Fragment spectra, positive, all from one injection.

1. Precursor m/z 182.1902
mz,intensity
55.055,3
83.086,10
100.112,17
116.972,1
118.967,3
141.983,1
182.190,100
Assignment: Composition C12H24N+; not identified further. Likely class: Organonitrogen compounds. It comes off at 223 s.
Fragment ions: 55.055: C4H7+; 83.086: C6H11+; 100.112: C6H14N+; 182.190: C12H24N+ (precursor)

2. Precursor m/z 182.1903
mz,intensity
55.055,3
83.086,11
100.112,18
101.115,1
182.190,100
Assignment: Composition C12H24N+; not identified further. It comes off at 315 s.
Fragment ions: 55.055: C4H7+; 83.086: C6H11+; 100.112: C6H14N+; 182.190: C12H24N+ (precursor)

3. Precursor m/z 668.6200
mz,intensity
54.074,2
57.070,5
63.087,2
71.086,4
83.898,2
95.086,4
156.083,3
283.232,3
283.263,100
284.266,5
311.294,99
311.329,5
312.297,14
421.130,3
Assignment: Ion formula probably C41H82NO5+. It comes off at 334 s.
Fragment ions: 57.070: C4H9+; 283.263: C18H35O2+; 311.294: C20H39O2+

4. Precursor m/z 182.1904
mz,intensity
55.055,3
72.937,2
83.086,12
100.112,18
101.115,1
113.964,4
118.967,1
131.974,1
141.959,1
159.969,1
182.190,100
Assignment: Composition C12H24N+; not identified further. It comes off at 600 s.
Fragment ions: 55.055: C4H7+; 83.086: C6H11+; 100.112: C6H14N+; 182.190: C12H24N+ (precursor)

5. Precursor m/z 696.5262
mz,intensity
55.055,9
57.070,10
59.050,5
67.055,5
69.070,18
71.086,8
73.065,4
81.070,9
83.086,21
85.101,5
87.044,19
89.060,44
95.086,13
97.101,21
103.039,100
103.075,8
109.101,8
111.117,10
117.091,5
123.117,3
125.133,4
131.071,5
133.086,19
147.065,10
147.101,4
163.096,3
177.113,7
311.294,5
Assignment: Ion C36H74NO11+, likely [M+NH4]+ of C36H70O11; structure open. It comes off at 653 s.
Fragment ions: 55.055: C4H7+; 57.070: C4H9+; 59.050: C3H7O+; 67.055: C5H7+; 69.070: C5H9+; 71.086: C5H11+; 73.065: C4H9O+; 81.070: C6H9+; 83.086: C6H11+; 85.101: C6H13+; 87.044: C4H7O2+; 89.060: C4H9O2+; 95.086: C7H11+; 97.101: C7H13+; 103.039: C4H7O3+; 103.075: C5H11O2+; 109.101: C8H13+; 111.117: C8H15+; 117.091: C6H13O2+; 125.133: C9H17+; 131.071: C6H11O3+; 133.086: C6H13O3+; 147.065: C6H11O4+; 147.101: C7H15O3+; 177.113: C8H17O4+; 311.294: C20H39O2+
Structure candidates for C36H70O11 [M+NH4]+, most likely first: 17% CCCCCCCCC=CCCCCCCCCOCCOCCOCCOCCOCCOCCOCCOCCOCC(=O)O (in silico); 83% something else

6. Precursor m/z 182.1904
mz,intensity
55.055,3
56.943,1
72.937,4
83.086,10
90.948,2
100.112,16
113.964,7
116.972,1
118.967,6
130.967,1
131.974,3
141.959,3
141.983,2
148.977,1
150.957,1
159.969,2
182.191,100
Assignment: Composition C12H24N+; not identified further. It comes off at 632 s.
Fragment ions: 55.055: C4H7+; 83.086: C6H11+; 100.112: C6H14N+; 182.191: C12H24N+ (precursor)

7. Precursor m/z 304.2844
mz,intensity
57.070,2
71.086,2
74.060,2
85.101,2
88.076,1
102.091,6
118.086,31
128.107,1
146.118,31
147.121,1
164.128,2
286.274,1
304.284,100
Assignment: Composition C17H38NO3+; not identified further. It comes off at 613 s.
Fragment ions: 57.070: C4H9+; 71.086: C5H11+; 74.060: C3H8NO+; 85.101: C6H13+; 102.091: C5H12NO+; 118.086: C5H12NO2+; 146.118: C7H16NO2+; 164.128: C7H18NO3+; 304.284: C17H38NO3+ (precursor)

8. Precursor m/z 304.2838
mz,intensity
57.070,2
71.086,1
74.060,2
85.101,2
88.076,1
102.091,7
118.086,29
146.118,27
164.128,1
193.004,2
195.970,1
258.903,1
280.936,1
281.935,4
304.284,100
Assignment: Ion C17H38NO3+, likely [M+H]+ of C17H37NO3; structure open. It comes off at 237 s.
Fragment ions: 57.070: C4H9+; 71.086: C5H11+; 74.060: C3H8NO+; 85.101: C6H13+; 102.091: C5H12NO+; 118.086: C5H12NO2+; 146.118: C7H16NO2+; 164.128: C7H18NO3+; 304.284: C17H38NO3+ (precursor)
Structure candidates for C17H37NO3 [M+H]+, most likely first: 19% 2-[3-decoxypropyl(2-hydroxyethyl)amino]ethanol, CCCCCCCCCCOCCCN(CCO)CCO; 9% 2-[2-hydroxyethyl-[3-(8-methylnonoxy)propyl]amino]ethanol, CC(C)CCCCCCCOCCCN(CCO)CCO; 72% something else

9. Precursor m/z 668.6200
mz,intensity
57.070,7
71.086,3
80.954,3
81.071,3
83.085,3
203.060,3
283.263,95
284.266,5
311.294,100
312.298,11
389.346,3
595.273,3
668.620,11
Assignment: Ion formula probably C41H82NO5+. It comes off at 304 s.
Fragment ions: 57.070: C4H9+; 283.263: C18H35O2+; 311.294: C20H39O2+; 668.620: C41H82NO5+ (precursor)

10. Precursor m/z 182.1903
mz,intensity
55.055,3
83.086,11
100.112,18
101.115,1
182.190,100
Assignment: Composition C12H24N+; not identified further. Likely class: Organonitrogen compounds. It comes off at 284 s.
Fragment ions: 55.055: C4H7+; 83.086: C6H11+; 100.112: C6H14N+; 182.190: C12H24N+ (precursor)

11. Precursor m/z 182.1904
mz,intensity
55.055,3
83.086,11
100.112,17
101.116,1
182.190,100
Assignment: Composition C12H24N+; not identified further. It comes off at 778 s.
Fragment ions: 55.055: C4H7+; 83.086: C6H11+; 100.112: C6H14N+; 182.190: C12H24N+ (precursor)

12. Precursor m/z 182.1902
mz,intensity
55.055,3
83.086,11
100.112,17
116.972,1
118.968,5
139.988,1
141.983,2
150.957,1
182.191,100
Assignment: Composition C12H24N+; not identified further. It comes off at 718 s.
Fragment ions: 55.055: C4H7+; 83.086: C6H11+; 100.112: C6H14N+; 182.191: C12H24N+ (precursor)

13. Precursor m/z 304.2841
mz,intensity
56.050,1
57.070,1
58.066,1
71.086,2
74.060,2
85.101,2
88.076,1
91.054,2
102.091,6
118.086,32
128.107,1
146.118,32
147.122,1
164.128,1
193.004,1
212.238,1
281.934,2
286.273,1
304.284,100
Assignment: Ion C17H38NO3+, likely [M+H]+ of C17H37NO3; structure open. It comes off at 297 s.
Fragment ions: 57.070: C4H9+; 71.086: C5H11+; 74.060: C3H8NO+; 85.101: C6H13+; 91.054: C7H7+; 102.091: C5H12NO+; 118.086: C5H12NO2+; 146.118: C7H16NO2+; 164.128: C7H18NO3+; 304.284: C17H38NO3+ (precursor)
Structure candidates for C17H37NO3 [M+H]+, most likely first: 19% 2-[3-decoxypropyl(2-hydroxyethyl)amino]ethanol, CCCCCCCCCCOCCCN(CCO)CCO; 9% 2-[2-hydroxyethyl-[3-(8-methylnonoxy)propyl]amino]ethanol, CC(C)CCCCCCCOCCCN(CCO)CCO; 72% something else

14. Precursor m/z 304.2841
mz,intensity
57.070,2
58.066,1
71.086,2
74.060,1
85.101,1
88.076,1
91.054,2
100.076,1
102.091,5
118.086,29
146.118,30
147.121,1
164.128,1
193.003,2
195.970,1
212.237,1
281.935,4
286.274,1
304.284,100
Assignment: Composition C17H38NO3+; not identified further. It comes off at 328 s.
Fragment ions: 57.070: C4H9+; 71.086: C5H11+; 74.060: C3H8NO+; 85.101: C6H13+; 91.054: C7H7+; 102.091: C5H12NO+; 118.086: C5H12NO2+; 146.118: C7H16NO2+; 304.284: C17H38NO3+ (precursor)

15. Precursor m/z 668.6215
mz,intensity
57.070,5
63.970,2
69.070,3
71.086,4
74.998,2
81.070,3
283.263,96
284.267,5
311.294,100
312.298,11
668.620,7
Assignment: Ion formula probably C41H82NO5+. It comes off at 273 s.
Fragment ions: 57.070: C4H9+; 283.263: C18H35O2+; 311.294: C20H39O2+; 668.620: C41H82NO5+ (precursor)

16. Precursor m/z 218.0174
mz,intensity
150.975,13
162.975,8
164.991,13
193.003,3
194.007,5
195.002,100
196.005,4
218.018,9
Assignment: Not annotated. It comes off at 331 s.

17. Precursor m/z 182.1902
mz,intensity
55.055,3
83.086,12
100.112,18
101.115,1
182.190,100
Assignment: Composition C12H24N+; not identified further. It comes off at 345 s.
Fragment ions: 55.055: C4H7+; 83.086: C6H11+; 100.112: C6H14N+; 182.190: C12H24N+ (precursor)

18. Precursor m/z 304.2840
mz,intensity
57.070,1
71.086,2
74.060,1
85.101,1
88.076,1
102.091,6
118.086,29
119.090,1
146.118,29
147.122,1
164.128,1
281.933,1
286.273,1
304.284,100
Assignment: Composition C17H38NO3+; not identified further. It comes off at 267 s.
Fragment ions: 57.070: C4H9+; 71.086: C5H11+; 74.060: C3H8NO+; 85.101: C6H13+; 102.091: C5H12NO+; 118.086: C5H12NO2+; 146.118: C7H16NO2+; 164.128: C7H18NO3+; 304.284: C17H38NO3+ (precursor)

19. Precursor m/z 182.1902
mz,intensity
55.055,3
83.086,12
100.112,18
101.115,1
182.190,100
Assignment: Composition C12H24N+; not identified further. Likely class: Organonitrogen compounds. It comes off at 254 s.
Fragment ions: 55.055: C4H7+; 83.086: C6H11+; 100.112: C6H14N+; 182.190: C12H24N+ (precursor)

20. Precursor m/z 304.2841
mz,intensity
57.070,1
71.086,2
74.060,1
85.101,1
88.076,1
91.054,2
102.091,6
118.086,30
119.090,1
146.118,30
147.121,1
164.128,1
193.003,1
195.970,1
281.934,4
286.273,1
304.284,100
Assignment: Composition C17H38NO3+; not identified further. It comes off at 762 s.
Fragment ions: 57.070: C4H9+; 71.086: C5H11+; 91.054: C7H7+; 102.091: C5H12NO+; 118.086: C5H12NO2+; 146.118: C7H16NO2+; 304.284: C17H38NO3+ (precursor)

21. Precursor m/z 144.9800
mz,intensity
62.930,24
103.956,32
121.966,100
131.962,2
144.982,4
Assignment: Not annotated. It comes off at 732 s.

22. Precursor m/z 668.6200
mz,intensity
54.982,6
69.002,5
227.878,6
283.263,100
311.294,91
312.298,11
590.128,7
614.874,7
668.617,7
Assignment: Ion formula probably C41H82NO5+. It comes off at 731 s.
Fragment ions: 283.263: C18H35O2+; 311.294: C20H39O2+; 668.617: C41H82NO5+ (precursor)

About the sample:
Acquired on: Q Exactive
Run type: blank
Dataset: ONR Primary - Rat - fecal
Keywords: ONR, Stool, metabolomics, sleep, GNPS
Accession: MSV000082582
